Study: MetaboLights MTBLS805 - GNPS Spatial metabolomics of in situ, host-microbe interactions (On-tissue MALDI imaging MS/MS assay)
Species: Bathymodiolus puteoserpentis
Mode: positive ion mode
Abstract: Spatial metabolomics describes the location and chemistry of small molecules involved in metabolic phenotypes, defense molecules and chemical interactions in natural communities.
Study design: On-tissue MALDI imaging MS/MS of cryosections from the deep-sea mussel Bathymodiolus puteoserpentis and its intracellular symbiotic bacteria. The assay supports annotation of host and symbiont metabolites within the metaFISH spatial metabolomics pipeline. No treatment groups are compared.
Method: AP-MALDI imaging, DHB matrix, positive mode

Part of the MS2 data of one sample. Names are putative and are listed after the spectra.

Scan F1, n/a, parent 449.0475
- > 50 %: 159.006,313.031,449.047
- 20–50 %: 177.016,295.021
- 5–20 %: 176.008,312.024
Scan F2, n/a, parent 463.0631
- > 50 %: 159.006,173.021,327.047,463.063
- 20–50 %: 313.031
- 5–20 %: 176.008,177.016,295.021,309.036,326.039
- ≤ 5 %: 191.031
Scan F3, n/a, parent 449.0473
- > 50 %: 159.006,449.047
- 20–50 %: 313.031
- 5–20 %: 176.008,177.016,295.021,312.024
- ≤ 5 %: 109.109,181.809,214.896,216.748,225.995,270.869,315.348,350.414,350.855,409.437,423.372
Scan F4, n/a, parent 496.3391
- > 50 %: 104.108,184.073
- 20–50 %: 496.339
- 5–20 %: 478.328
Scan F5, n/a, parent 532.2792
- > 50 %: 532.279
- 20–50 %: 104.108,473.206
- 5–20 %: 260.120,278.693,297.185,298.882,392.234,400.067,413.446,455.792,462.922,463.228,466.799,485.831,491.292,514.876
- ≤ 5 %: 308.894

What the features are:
F1 (449.0475): Likely formula C21H14O10 ([M+Na]+, ion C21H14NaO10+). Class: Depsides and depsidones.
F2 (463.0631): Likely formula C22H16O10 ([M+Na]+, ion C22H16NaO10+). Class: Depsides and depsidones.
F3 (449.0473): Likely formula C21H14O10 ([M+Na]+, ion C21H14NaO10+). Class: Depsides and depsidones.
F4 (496.3391): lysophosphatidylcholine; LPC 16:0; C24H50NO7P; [M+H]+. The spectrum gives chain length, not branching or attachment site.
F5 (532.2792): Not annotated.
